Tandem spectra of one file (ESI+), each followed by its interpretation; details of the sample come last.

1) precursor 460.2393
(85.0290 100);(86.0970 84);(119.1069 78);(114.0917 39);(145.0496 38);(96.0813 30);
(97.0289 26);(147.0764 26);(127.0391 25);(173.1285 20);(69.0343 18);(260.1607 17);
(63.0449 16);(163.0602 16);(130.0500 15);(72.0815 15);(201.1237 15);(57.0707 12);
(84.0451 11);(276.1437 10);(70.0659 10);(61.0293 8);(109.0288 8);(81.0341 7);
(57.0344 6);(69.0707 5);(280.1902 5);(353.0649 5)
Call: Ion formula C18H38NO12+; adduct and structure open. Estimated probability 1.00. Collision energy 27.5.

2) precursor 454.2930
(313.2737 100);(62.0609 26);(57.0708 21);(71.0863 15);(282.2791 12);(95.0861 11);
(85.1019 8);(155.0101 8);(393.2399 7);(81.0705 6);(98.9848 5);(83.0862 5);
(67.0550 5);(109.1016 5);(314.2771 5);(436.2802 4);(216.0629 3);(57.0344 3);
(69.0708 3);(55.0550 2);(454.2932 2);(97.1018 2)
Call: Lipid: LPE 16:0 (C21H44NO7P, [M+H]+). Collision energy 27.5.

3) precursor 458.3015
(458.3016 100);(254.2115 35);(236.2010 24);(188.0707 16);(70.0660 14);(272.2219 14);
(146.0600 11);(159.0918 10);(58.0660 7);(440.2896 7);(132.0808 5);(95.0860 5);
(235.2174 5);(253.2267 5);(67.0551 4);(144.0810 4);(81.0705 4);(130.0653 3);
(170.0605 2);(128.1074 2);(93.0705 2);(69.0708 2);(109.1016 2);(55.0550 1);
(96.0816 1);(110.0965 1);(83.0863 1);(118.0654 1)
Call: Likely formula C26H39N3O4 ([M+H]+, ion C26H40N3O4+). Estimated probability 0.94. Collision energy 27.5.

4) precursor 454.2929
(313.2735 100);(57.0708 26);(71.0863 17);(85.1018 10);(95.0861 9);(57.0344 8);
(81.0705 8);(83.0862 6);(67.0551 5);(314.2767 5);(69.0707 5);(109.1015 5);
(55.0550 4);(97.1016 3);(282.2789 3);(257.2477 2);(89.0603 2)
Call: Lipid: LPE 16:0 (C21H44NO7P, [M+H]+). Branching and the place of the chain on the backbone are not determined. Collision energy 27.5.

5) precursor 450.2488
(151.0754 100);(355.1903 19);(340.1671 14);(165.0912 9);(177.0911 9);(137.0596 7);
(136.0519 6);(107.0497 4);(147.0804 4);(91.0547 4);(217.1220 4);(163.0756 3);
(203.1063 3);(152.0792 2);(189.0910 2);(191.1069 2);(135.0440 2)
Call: Likely formula C24H32O7 ([M+NH4]+, ion C24H36NO7+). Estimated probability 1.00. Collision energy 27.5.
Ranked candidates for C24H32O7 [M+NH4]+: COc1ccc(CC(CO)C(COC(C)=O)Cc2ccc(OC)c(OC)c2)cc1OC 0.49; none of these 0.51

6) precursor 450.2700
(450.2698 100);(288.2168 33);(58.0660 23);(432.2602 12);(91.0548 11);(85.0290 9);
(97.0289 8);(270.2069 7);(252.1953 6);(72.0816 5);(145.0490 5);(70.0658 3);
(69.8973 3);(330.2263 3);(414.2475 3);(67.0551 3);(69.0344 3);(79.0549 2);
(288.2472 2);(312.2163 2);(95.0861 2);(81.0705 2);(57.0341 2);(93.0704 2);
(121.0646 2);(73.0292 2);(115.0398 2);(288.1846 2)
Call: Likely formula C21H39NO9 ([M+H]+, ion C21H40NO9+). Estimated probability 0.92. Collision energy 27.5.

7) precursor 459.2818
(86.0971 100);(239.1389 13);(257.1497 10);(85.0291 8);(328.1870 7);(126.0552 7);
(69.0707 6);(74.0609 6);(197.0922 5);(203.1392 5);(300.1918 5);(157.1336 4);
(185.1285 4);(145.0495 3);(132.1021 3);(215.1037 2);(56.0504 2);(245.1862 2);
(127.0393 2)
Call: Likely formula C21H38N4O7 ([M+H]+, ion C21H39N4O7+). Class: Carboxylic acids and derivatives. Estimated probability 0.96. Collision energy 27.5.

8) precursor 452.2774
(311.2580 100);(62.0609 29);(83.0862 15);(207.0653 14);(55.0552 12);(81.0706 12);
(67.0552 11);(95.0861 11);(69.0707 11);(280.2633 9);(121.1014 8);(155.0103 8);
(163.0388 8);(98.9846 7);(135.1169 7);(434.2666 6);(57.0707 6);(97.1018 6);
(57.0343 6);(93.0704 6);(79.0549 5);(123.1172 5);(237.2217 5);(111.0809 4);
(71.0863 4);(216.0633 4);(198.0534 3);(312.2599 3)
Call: [M+H]+ of LPE 16:1, C21H42NO7P (rule-based lipid annotation). Collision energy 27.5.

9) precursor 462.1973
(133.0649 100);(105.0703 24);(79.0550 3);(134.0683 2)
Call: Likely formula C20H28O11 ([M+NH4]+, ion C20H32NO11+). Class: Fatty Acyls. Estimated probability 1.00. Collision energy 27.5.
Ranked candidates for C20H28O11 [M+NH4]+: Oc1ccc(C=CCOC2OC(COC3OCC(O)C(O)C3O)C(O)C(O)C2O)cc1 0.13; OCC1(O)COC(OCC2OC(OCC=Cc3ccc(O)cc3)C(O)C(O)C2O)C1O (in silico) 0.03; none of these 0.84

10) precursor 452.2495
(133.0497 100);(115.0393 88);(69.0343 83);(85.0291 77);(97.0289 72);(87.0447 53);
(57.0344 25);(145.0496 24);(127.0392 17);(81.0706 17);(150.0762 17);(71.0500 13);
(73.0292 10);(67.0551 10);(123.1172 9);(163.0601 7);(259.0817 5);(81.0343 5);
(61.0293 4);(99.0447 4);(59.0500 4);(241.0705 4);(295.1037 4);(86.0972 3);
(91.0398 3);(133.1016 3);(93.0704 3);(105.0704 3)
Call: Likely formula C20H34O10 ([M+NH4]+, ion C20H38NO10+). Estimated probability 0.99. Collision energy 27.5.

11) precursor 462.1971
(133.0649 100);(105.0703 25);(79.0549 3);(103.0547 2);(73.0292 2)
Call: Likely formula C20H28O11 ([M+NH4]+, ion C20H32NO11+). Class: Fatty Acyls. Estimated probability 1.00. Collision energy 27.5.
Ranked candidates for C20H28O11 [M+NH4]+: Oc1ccc(C=CCOC2OC(COC3OCC(O)C(O)C3O)C(O)C(O)C2O)cc1 0.13; OCC1(O)COC(OCC2OC(OCC=Cc3ccc(O)cc3)C(O)C(O)C2O)C1O (in silico) 0.03; none of these 0.84

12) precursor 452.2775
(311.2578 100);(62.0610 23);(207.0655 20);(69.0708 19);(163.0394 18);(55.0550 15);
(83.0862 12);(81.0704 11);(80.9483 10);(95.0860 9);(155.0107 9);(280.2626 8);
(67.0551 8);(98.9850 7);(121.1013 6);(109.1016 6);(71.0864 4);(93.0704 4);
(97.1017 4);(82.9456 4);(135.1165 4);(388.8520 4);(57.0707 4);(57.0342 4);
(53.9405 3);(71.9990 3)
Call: Lipid: LPE 16:1 (C21H42NO7P, [M+H]+). Collision energy 27.5.

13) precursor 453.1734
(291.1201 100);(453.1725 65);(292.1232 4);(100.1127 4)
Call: Likely formula C20H30O10 ([M+Na]+, ion C20H30NaO10+). Estimated probability 0.97. Collision energy 27.5.

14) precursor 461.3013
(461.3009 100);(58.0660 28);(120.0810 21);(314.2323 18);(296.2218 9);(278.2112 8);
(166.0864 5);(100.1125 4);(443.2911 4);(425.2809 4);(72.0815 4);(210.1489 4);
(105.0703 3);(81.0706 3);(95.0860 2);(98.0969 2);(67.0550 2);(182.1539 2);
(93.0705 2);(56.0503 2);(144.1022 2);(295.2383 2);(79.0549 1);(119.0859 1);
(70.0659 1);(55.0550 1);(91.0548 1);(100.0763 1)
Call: Ion formula C26H41N2O5+; adduct and structure open. Estimated probability 0.93. Collision energy 27.5.

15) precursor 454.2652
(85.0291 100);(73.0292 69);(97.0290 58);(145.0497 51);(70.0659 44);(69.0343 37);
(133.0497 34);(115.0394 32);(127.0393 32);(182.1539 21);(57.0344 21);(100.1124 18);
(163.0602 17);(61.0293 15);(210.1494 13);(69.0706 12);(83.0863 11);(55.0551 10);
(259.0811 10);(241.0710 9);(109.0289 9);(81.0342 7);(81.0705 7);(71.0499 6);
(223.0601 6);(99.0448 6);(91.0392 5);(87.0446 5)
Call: Ion formula C20H40NO10+; adduct and structure open. Class: Fatty Acyls. Estimated probability 1.00. Collision energy 27.5.

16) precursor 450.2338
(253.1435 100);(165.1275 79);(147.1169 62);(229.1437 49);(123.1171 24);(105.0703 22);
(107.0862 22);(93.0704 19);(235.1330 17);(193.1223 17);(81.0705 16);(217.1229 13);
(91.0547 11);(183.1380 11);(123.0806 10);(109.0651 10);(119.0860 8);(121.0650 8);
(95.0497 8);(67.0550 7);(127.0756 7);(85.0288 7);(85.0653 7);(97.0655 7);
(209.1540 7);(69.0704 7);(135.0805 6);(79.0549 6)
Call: Likely formula C20H32O10 ([M+NH4]+, ion C20H36NO10+). Estimated probability 0.96. Collision energy 27.5.

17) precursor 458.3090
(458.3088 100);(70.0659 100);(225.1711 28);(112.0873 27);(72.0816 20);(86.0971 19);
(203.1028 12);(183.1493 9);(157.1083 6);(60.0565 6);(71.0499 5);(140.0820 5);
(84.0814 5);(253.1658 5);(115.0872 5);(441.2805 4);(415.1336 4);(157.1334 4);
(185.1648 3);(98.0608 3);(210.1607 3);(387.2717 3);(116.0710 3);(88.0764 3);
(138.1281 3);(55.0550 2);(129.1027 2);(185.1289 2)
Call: Likely formula C20H39N7O5 ([M+H]+, ion C20H40N7O5+). Class: Polypeptides. Estimated probability 0.94. Collision energy 27.5.

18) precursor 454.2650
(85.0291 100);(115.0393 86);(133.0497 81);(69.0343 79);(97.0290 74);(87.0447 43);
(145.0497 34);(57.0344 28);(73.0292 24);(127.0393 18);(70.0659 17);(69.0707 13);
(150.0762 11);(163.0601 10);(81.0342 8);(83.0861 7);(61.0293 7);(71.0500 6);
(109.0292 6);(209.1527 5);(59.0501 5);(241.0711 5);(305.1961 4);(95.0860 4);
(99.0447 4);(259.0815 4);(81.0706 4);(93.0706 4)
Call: Likely formula C20H36O10 ([M+NH4]+, ion C20H40NO10+). Class: Fatty Acyls. Estimated probability 0.98. Collision energy 27.5.

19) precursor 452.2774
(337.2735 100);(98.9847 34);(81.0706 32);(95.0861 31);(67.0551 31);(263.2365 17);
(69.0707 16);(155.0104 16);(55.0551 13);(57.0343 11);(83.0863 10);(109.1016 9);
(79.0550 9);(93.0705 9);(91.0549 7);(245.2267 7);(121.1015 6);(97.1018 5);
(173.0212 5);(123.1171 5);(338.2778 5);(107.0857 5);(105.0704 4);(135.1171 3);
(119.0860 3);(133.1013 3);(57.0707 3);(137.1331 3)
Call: Ion formula C21H43NO7P+; adduct and structure open. Class: Glycerophospholipids. Estimated probability 0.99. Collision energy 27.5.

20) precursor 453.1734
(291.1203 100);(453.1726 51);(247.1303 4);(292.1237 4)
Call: Likely formula C20H30O10 ([M+Na]+, ion C20H30NaO10+). Estimated probability 0.98. Collision energy 27.5.

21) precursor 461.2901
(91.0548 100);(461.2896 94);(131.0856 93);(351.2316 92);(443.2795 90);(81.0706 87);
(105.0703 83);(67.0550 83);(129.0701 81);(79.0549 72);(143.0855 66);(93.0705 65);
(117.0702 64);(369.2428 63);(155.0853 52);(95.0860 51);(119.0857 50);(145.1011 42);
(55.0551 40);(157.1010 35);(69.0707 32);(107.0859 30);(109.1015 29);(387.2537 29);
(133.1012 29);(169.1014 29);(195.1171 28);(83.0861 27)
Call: Ion formula C27H41O6+; adduct and structure open. Estimated probability 0.99. Collision energy 27.5.

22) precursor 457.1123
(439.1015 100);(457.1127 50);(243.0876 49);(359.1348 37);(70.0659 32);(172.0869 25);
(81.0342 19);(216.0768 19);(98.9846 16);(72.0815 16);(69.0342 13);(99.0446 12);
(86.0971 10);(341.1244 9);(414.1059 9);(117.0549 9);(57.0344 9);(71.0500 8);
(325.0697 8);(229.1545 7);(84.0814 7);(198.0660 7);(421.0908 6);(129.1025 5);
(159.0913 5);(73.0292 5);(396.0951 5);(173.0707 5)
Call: Formula C17H21N4O9P, ion [M+H]+. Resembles flavin mononucleotide (Cc1cc2nc3c(=O)[nH]c(=O)nc-3n(CC(O)C(O)C(O)COP(=O)(O)O)c2cc1C) but not peak for peak; possibly an isomer. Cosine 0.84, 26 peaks. Collision energy 27.5.

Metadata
Source given for the study: Pinellia ternata
Instrument: Q Exactive
Title: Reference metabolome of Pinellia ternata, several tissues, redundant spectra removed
